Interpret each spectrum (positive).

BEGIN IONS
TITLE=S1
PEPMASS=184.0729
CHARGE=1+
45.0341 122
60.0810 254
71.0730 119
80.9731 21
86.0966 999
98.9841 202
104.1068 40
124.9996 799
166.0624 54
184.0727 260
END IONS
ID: Ion formula C5H15NO4P+; adduct and structure open. RT = 35.4 min.
Annotated peaks: m/z 184.0727 precursor; m/z 166.0624 C5H13NO3P+ (loss of H2O); m/z 124.9996 C2H6O4P+ (loss of C3H9N); m/z 98.9841 H4O4P+ (loss of C5H11N); m/z 86.0966 C5H12N+ (loss of H3PO4); m/z 60.0810 C3H10N+ (loss of C2H5O4P); m/z 45.0341 C2H5O+ (loss of C3H10NO3P)

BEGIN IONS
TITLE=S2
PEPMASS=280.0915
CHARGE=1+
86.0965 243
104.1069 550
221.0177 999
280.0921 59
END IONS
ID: Best structure, with high confidence: Glycero-3-phosphocholine, C[N+](C)(C)CCOP(=O)([O-])OCC(O)CO (C8H20NO6P, [M+Na]+). RT = 35.4 min.
Annotated peaks: m/z 280.0921 precursor; m/z 221.0177 C5H11NaO6P+ (*CCOP(=O)([O-])OCC(O)CO); m/z 104.1069 C5H14NO+ choline; m/z 86.0965 C5H12N+ (loss of C3H8NaO6P)
Possible structures for C8H20NO6P [M+Na]+ (probability): Glycero-3-phosphocholine, C[N+](C)(C)CCOP(=O)([O-])OCC(O)CO, p=0.98; something else, p=0.02

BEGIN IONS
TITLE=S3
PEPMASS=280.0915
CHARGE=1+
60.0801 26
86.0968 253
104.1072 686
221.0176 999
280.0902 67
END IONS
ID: Putatively Glycero-3-phosphocholine (C8H20NO6P, [M+Na]+): C[N+](C)(C)CCOP(=O)([O-])OCC(O)CO. Compound class: Lipids and lipid-like molecules > Glycerophospholipids. RT = 35.4 min.
Annotated peaks: m/z 280.0902 precursor; m/z 221.0176 C5H11NaO6P+ (*CCOP(=O)([O-])OCC(O)CO); m/z 104.1072 C5H14NO+ choline; m/z 86.0968 C5H12N+ (loss of C3H8NaO6P); m/z 60.0801 C3H10N+ protonated trimethylamine

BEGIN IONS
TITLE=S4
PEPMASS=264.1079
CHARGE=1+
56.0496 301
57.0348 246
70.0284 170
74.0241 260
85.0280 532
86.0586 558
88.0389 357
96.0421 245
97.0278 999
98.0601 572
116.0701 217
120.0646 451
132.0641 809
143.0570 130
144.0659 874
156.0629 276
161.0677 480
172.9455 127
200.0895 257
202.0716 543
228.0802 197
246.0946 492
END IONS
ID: Ion formula C10H18NO7+; adduct and structure open. RT = 35.5 min.
Annotated peaks: m/z 202.0716 C8H12NO5+ (loss of C2H6O2); m/z 144.0659 C6H10NO3+ (loss of C4H8O4); m/z 120.0646 C4H10NO3+ (loss of C6H8O4); m/z 116.0701 C5H10NO2+ (loss of C5H8O5); m/z 98.0601 C5H8NO+ (loss of C5H10O6); m/z 97.0278 C5H5O2+ (loss of C5H13NO5); m/z 88.0389 C3H6NO2+ (loss of C7H12O5); m/z 85.0280 C4H5O2+ (loss of C6H13NO5); m/z 74.0241 C2H4NO2+ (loss of C8H14O5); m/z 70.0284 C3H4NO+ (loss of C7H14O6); m/z 56.0496 C3H6N+

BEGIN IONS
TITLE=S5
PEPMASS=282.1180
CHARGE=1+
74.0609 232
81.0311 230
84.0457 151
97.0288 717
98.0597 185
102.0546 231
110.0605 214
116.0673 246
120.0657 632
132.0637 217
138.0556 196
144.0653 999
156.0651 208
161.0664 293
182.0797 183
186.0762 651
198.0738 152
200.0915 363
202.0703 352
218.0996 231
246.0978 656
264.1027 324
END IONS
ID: C10H20NO8+; most likely C10H19NO8 as [M+H]+. No structure assigned. RT = 35.6 min.
Annotated peaks: m/z 246.0978 C10H16NO6+ (loss of 2 H2O); m/z 202.0703 C8H12NO5+ (loss of C2H8O3); m/z 200.0915 C9H14NO4+ (loss of CH6O4); m/z 186.0762 C8H12NO4+ (loss of C2H8O4); m/z 156.0651 C7H10NO3+ (loss of C3H10O5); m/z 144.0653 C6H10NO3+ (loss of C4H10O5); m/z 138.0556 C7H8NO2+ (loss of C3H12O6); m/z 120.0657 C4H10NO3+ (loss of C6H10O5); m/z 110.0605 C6H8NO+ (loss of C4H12O7); m/z 102.0546 C4H8NO2+ (loss of C6H12O6); m/z 98.0597 C5H8NO+ (loss of C5H12O7); m/z 97.0288 C5H5O2+ (loss of C5H15NO6); m/z 74.0609 C3H8NO+
Possible structures for C10H19NO8 [M+H]+ (probability): CC(O)C(NCC1(O)OCC(O)C(O)C1O)C(=O)O, p=0.09; CC(O)C(NCC(=O)C(O)C(O)C(O)CO)C(=O)O, p=0.06; CC(O)C(NC(C=O)C(O)C(O)C(O)CO)C(=O)O (in silico), p=0.06; N-(1-Deoxy-1-fructosyl)threonine, CC(O)C(NCC1(O)OC(CO)C(O)C1O)C(=O)O, p=0.04; something else, p=0.75

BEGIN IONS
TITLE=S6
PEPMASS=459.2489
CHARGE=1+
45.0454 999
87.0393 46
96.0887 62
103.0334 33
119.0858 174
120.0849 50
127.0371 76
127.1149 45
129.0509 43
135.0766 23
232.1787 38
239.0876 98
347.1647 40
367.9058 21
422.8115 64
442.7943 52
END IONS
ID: No confident match or formula. RT = 35.7 min

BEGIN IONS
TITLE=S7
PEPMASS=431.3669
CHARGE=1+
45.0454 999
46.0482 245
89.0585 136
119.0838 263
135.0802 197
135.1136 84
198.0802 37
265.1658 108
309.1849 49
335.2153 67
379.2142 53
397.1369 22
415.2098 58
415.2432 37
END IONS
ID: Not annotated. RT = 35.7 min

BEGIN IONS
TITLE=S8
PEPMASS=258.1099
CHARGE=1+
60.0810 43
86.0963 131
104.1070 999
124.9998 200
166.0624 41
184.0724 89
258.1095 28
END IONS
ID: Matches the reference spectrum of Glycero-3-phosphocholine. Formula C8H20NO6P, ion [M+H]+, structure C[N+](C)(C)CCOP(=O)([O-])OCC(O)CO. Class: Lipids and lipid-like molecules / Glycerophospholipids. RT = 35.7 min.
Annotated peaks: m/z 258.1095 precursor; m/z 184.0724 C5H15NO4P+ (loss of C3H6O2); m/z 166.0624 C5H13NO3P+ (loss of C3H8O3); m/z 124.9998 C2H6O4P+ (loss of C6H15NO2); m/z 104.1070 C5H14NO+ (loss of C3H7O5P); m/z 86.0963 C5H12N+ (loss of C3H9O6P); m/z 60.0810 C3H10N+ (loss of C5H11O6P)

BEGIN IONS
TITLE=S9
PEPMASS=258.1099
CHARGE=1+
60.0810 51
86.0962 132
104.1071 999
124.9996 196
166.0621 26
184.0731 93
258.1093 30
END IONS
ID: [M+H]+, C8H20NO6P, C[N+](C)(C)CCOP(=O)([O-])OCC(O)CO, Glycero-3-phosphocholine [level 2]. Compound class: Lipids and lipid-like molecules / Glycerophospholipids. RT = 35.8 min.
Annotated peaks: m/z 258.1093 precursor; m/z 184.0731 C5H15NO4P+ (loss of C3H6O2); m/z 166.0621 C5H13NO3P+ (loss of C3H8O3); m/z 124.9996 C2H6O4P+ (loss of C6H15NO2); m/z 104.1071 C5H14NO+ (loss of C3H7O5P); m/z 86.0962 C5H12N+ (loss of C3H9O6P); m/z 60.0810 C3H10N+ (loss of C5H11O6P)

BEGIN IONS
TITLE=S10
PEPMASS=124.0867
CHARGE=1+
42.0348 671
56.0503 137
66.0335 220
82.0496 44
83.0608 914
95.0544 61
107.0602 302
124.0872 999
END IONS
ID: Ion formula C6H10N3+; adduct and structure open. RT = 35.8 min.
Annotated peaks: m/z 124.0872 precursor; m/z 107.0602 C6H7N2+ (loss of NH3); m/z 83.0608 C4H7N2+ (loss of C2H3N); m/z 66.0335 C4H4N+ (loss of C2H6N2); m/z 56.0503 C3H6N+ (loss of C3H4N2); m/z 42.0348 C2H4N+ (loss of C4H6N2)

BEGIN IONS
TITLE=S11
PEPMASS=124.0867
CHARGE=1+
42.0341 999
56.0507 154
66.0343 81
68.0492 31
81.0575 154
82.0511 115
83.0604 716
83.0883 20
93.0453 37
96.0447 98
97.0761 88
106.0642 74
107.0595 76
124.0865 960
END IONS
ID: Ion formula C6H10N3+; adduct and structure open. RT = 35.8 min.
Annotated peaks: m/z 124.0865 precursor; m/z 107.0595 C6H7N2+ (loss of NH3); m/z 97.0761 C5H9N2+ (loss of HCN); m/z 83.0604 C4H7N2+ (loss of C2H3N); m/z 66.0343 C4H4N+ (loss of C2H6N2); m/z 42.0341 C2H4N+ (loss of C4H6N2)

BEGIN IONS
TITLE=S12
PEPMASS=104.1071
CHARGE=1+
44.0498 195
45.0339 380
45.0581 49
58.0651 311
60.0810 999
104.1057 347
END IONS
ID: Choline, C5H14NO, [M]+, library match (level 2). SMILES C[N+](C)(C)CCO. RT = 35.9 min.
Annotated peaks: m/z 104.1057 precursor; m/z 60.0810 C3H10N+ protonated trimethylamine; m/z 58.0651 C3H8N+ dimethyliminium; m/z 45.0339 C2H5O+ (loss of C3H9N); m/z 44.0498 C2H6N+ (loss of C3H8O)

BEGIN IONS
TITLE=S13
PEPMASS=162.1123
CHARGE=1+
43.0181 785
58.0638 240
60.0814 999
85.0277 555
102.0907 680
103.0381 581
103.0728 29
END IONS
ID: Ion formula C7H16NO3+; adduct and structure open. Likely class: Organonitrogen compounds. RT = 35.9 min.
Annotated peaks: m/z 103.0381 C4H7O3+ (loss of C3H9N); m/z 102.0907 C5H12NO+ (loss of C2H4O2); m/z 85.0277 C4H5O2+ (loss of C3H11NO); m/z 60.0814 C3H10N+ (loss of C4H6O3); m/z 43.0181 C2H3O+ (loss of C5H13NO2)

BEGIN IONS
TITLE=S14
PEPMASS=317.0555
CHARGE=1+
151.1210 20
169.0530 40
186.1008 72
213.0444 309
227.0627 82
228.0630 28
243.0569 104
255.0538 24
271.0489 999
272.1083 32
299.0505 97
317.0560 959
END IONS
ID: No annotation. RT = 36.0 min

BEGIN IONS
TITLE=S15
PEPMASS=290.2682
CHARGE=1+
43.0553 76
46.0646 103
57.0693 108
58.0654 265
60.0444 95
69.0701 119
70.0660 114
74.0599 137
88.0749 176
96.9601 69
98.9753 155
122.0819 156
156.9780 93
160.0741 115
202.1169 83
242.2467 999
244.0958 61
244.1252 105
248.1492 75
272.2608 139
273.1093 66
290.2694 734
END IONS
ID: Ion formula C16H36NO3+; adduct and structure open. RT = 36.0 min.
Annotated peaks: m/z 290.2694 precursor; m/z 242.2467 C15H32NO+ (loss of CH4O2); m/z 122.0819 C4H12NO3+ (loss of C12H24); m/z 88.0749 C4H10NO+; m/z 74.0599 C3H8NO+; m/z 70.0660 C4H8N+; m/z 69.0701 C5H9+; m/z 60.0444 C2H6NO+; m/z 58.0654 C3H8N+; m/z 57.0693 C4H9+; m/z 46.0646 C2H8N+; m/z 43.0553 C3H7+

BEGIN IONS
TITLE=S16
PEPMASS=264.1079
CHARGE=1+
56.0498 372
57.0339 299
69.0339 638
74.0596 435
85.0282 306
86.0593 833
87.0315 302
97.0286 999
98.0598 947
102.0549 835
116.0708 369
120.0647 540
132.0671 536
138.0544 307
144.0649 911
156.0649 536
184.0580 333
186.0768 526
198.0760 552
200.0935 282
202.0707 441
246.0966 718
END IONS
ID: Ion formula C10H18NO7+; adduct and structure open. RT = 36.1 min.
Annotated peaks: m/z 246.0966 C10H16NO6+ (loss of H2O); m/z 202.0707 C8H12NO5+ (loss of C2H6O2); m/z 198.0760 C9H12NO4+ (loss of CH6O3); m/z 186.0768 C8H12NO4+ (loss of C2H6O3); m/z 156.0649 C7H10NO3+ (loss of C3H8O4); m/z 144.0649 C6H10NO3+ (loss of C4H8O4); m/z 138.0544 C7H8NO2+ (loss of C3H10O5); m/z 120.0647 C4H10NO3+ (loss of C6H8O4); m/z 116.0708 C5H10NO2+ (loss of C5H8O5); m/z 102.0549 C4H8NO2+ (loss of C6H10O5); m/z 98.0598 C5H8NO+ (loss of C5H10O6); m/z 97.0286 C5H5O2+ (loss of C5H13NO5); m/z 86.0593 C4H8NO+ (loss of C6H10O6); m/z 85.0282 C4H5O2+ (loss of C6H13NO5); m/z 74.0596 C3H8NO+ (loss of C7H10O6); m/z 69.0339 C4H5O+ (loss of C6H13NO6); m/z 57.0339 C3H5O+; m/z 56.0498 C3H6N+

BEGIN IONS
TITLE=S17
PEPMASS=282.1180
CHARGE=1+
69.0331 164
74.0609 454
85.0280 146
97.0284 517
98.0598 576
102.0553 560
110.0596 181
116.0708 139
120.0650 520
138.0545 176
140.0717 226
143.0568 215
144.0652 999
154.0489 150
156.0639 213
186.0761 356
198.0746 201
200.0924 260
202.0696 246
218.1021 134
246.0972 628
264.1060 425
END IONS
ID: C10H20NO8+; most likely C10H19NO8 as [M+H]+. No structure assigned. RT = 36.1 min.
Annotated peaks: m/z 264.1060 C10H18NO7+ (loss of H2O); m/z 246.0972 C10H16NO6+ (loss of 2 H2O); m/z 218.1021 C9H16NO5+ (loss of CH2O2 + H2O); m/z 202.0696 C8H12NO5+ (loss of C2H8O3); m/z 200.0924 C9H14NO4+ (loss of CH6O4); m/z 198.0746 C9H12NO4+ (loss of CH8O4); m/z 186.0761 C8H12NO4+ (loss of C2H8O4); m/z 154.0489 C7H8NO3+ (loss of C3H12O5); m/z 144.0652 C6H10NO3+ (loss of C4H10O5); m/z 138.0545 C7H8NO2+ (loss of C3H12O6); m/z 120.0650 C4H10NO3+ (loss of C6H10O5); m/z 116.0708 C5H10NO2+ (loss of C5H10O6); m/z 110.0596 C6H8NO+ (loss of C4H12O7); m/z 102.0553 C4H8NO2+ (loss of C6H12O6); m/z 98.0598 C5H8NO+ (loss of C5H12O7); m/z 97.0284 C5H5O2+ (loss of C5H15NO6); m/z 85.0280 C4H5O2+ (loss of C6H15NO6); m/z 74.0609 C3H8NO+; m/z 69.0331 C4H5O+
Possible structures for C10H19NO8 [M+H]+ (probability): CC(O)C(NCC1(O)OCC(O)C(O)C1O)C(=O)O, p=0.09; CC(O)C(NCC(=O)C(O)C(O)C(O)CO)C(=O)O, p=0.06; CC(O)C(NC(C=O)C(O)C(O)C(O)CO)C(=O)O (in silico), p=0.06; N-(1-Deoxy-1-fructosyl)threonine, CC(O)C(NCC1(O)OC(CO)C(O)C1O)C(=O)O, p=0.04; something else, p=0.75

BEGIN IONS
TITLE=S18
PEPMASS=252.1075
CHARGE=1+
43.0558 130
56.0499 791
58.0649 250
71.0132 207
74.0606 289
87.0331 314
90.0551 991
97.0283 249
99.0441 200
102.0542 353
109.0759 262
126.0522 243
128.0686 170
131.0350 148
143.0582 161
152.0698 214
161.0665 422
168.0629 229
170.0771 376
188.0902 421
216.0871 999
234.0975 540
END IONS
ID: C9H18NO7+; most likely C9H17NO7 as [M+H]+. No structure assigned. Likely class: Carboxylic acids and derivatives. RT = 36.1 min.
Annotated peaks: m/z 234.0975 C9H16NO6+ (loss of H2O); m/z 216.0871 C9H14NO5+ (loss of 2 H2O); m/z 152.0698 C8H10NO2+ (loss of CH8O5); m/z 102.0542 C4H8NO2+ (loss of C5H10O5); m/z 99.0441 C5H7O2+ (loss of C4H11NO5); m/z 97.0283 C5H5O2+ (loss of C4H13NO5); m/z 90.0551 C3H8NO2+ (loss of C6H10O5); m/z 74.0606 C3H8NO+ (loss of C6H10O6); m/z 71.0132 C3H3O2+ (loss of C6H15NO5); m/z 58.0649 C3H8N+ (loss of C6H10O7); m/z 56.0499 C3H6N+ (loss of C6H12O7)
Possible structures for C9H17NO7 [M+H]+ (probability): N-(1-Deoxy-1-fructosyl)alanine, CC(NCC1(O)OC(CO)C(O)C1O)C(=O)O, p=0.17; N-(1-deoxy-fructopyranos-1-yl)-alanine betaine, CC(NCC1(O)OCC(O)C(O)C1O)C(=O)O, p=0.11; CC(NCC(=O)C(O)C(O)C(O)CO)C(=O)O, p=0.06; CC(NC(C=O)C(O)C(O)C(O)CO)C(=O)O, p=0.04; CC(NC1(CO)OCC(O)C(O)C1O)C(=O)O, p=0.04; something else, p=0.58

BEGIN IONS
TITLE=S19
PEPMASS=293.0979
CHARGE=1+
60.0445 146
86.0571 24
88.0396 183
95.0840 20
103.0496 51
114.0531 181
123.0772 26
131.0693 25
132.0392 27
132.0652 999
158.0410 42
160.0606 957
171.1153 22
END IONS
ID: Level 2: EDTA | C10H16N2O8 | [M+H]+ | O=C(O)CN(CCN(CC(=O)O)CC(=O)O)CC(=O)O. Class: Organic acids and derivatives / Carboxylic acids and derivatives. RT = 36.2 min.
Annotated peaks: m/z 160.0606 C6H10NO4+ (*CCN(CC(=O)O)CC(=O)O); m/z 132.0652 C5H10NO3+ (loss of C5H7NO5); m/z 88.0396 C3H6NO2+; m/z 60.0445 C2H6NO+

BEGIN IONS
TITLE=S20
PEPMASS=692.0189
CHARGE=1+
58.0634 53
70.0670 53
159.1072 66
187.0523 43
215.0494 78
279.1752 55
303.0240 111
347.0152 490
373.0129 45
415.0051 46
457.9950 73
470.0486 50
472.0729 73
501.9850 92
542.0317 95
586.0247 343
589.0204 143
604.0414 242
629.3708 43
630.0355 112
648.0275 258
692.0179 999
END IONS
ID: Not annotated. RT = 36.3 min

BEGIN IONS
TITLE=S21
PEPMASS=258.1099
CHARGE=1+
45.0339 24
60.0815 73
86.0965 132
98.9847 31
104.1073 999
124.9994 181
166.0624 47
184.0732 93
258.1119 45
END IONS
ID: C8H20NO6P, seen as [M+H]+. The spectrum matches Glycero-3-phosphocholine, C[N+](C)(C)CCOP(=O)([O-])OCC(O)CO (MSI level 2). RT = 36.3 min.
Annotated peaks: m/z 258.1119 precursor; m/z 184.0732 C5H15NO4P+ (loss of C3H6O2); m/z 166.0624 C5H13NO3P+ (loss of C3H8O3); m/z 124.9994 C2H6O4P+ (loss of C6H15NO2); m/z 104.1073 C5H14NO+ (loss of C3H7O5P); m/z 98.9847 H4O4P+ (loss of C8H17NO2); m/z 86.0965 C5H12N+ (loss of C3H9O6P); m/z 60.0815 C3H10N+ (loss of C5H11O6P); m/z 45.0339 C2H5O+

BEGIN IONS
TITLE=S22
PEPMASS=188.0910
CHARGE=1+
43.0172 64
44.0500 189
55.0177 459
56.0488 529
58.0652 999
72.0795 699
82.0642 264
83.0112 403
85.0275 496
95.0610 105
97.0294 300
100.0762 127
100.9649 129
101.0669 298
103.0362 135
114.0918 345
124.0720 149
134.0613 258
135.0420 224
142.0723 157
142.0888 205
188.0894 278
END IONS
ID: C8H14NO4+; most likely C8H13NO4 as [M+H]+. No structure assigned. RT = 36.3 min.
Annotated peaks: m/z 188.0894 precursor; m/z 114.0918 C6H12NO+ (loss of C2H2O3); m/z 100.0762 C5H10NO+ (loss of C3H4O3); m/z 97.0294 C5H5O2+ (loss of C3H9NO2); m/z 85.0275 C4H5O2+ (loss of C4H9NO2); m/z 82.0642 C5H8N+ (loss of C3H6O4); m/z 58.0652 C3H8N+ (loss of C5H6O4); m/z 56.0488 C3H6N+ (loss of C5H8O4); m/z 55.0177 C3H3O+ (loss of C5H11NO3); m/z 44.0500 C2H6N+ (loss of C6H8O4); m/z 43.0172 C2H3O+ (loss of C6H11NO3)
Possible structures for C8H13NO4 [M+H]+ (probability): 6-acetamido-2-oxohexanoic acid, CC(=O)NCCCCC(=O)C(=O)O, p=0.21; 2-(2,8-dioxa-5-azaspiro[3.5]nonan-7-yl)acetic acid, O=C(O)CC1CNC2(COC2)CO1, p=0.05; COC(=O)C1C[N+](C)([O-])CCC1=O (in silico), p=0.04; something else, p=0.70

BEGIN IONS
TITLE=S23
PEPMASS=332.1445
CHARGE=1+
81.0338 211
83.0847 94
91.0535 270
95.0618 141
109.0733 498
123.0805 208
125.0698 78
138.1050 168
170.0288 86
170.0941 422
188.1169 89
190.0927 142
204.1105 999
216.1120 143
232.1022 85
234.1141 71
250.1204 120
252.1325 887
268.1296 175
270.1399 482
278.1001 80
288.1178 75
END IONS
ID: C13H22N3O7+; most likely C13H21N3O7 as [M+H]+. No structure assigned. RT = 36.3 min.
Annotated peaks: m/z 288.1178 C11H18N3O6+ (loss of C2H4O); m/z 268.1296 C12H18N3O4+ (loss of CH2O2 + H2O); m/z 252.1325 C12H18N3O3+ (loss of CH4O4); m/z 216.1120 C12H14N3O+ (loss of CH8O6); m/z 188.1169 C11H14N3+ (loss of C2H8O7); m/z 170.0288 C3H8NO7+ (loss of C10H14N2); m/z 125.0698 C6H9N2O+; m/z 123.0805 C8H11O+; m/z 91.0535 C7H7+; m/z 83.0847 C6H11+; m/z 81.0338 C5H5O+
Possible structures for C13H21N3O7 [M+H]+ (probability): Cn1cnc(CC(NCC(=O)C(O)C(O)C(O)CO)C(=O)O)c1 (in silico), p=0.08; Cn1cnc(CC(NCC2(O)OC(CO)C(O)C2O)C(=O)O)c1 (in silico), p=0.04; something else, p=0.88

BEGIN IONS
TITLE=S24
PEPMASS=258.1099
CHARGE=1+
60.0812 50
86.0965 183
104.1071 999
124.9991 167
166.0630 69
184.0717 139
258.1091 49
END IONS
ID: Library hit: Glycero-3-phosphocholine; C8H20NO6P; [M+H]+; C[N+](C)(C)CCOP(=O)([O-])OCC(O)CO. Class: Lipids and lipid-like molecules > Glycerophospholipids. RT = 36.3 min.
Annotated peaks: m/z 258.1091 precursor; m/z 166.0630 C5H13NO3P+ (loss of C3H8O3); m/z 124.9991 C2H6O4P+ (loss of C6H15NO2); m/z 104.1071 C5H14NO+ (loss of C3H7O5P); m/z 86.0965 C5H12N+ (loss of C3H9O6P); m/z 60.0812 C3H10N+ (loss of C5H11O6P)

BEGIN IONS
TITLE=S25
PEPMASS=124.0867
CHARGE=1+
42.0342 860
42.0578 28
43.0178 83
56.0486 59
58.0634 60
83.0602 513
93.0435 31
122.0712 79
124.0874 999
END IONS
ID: Ion formula C6H10N3+; adduct and structure open. RT = 36.4 min.
Annotated peaks: m/z 124.0874 precursor; m/z 83.0602 C4H7N2+ (loss of C2H3N); m/z 56.0486 C3H6N+ (loss of C3H4N2); m/z 42.0342 C2H4N+ (loss of C4H6N2)

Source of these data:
Organism or sample type: Homo sapiens
Acquired on: 6545 Q-TOF LC/MS
Dose: 12 uL injection
Project: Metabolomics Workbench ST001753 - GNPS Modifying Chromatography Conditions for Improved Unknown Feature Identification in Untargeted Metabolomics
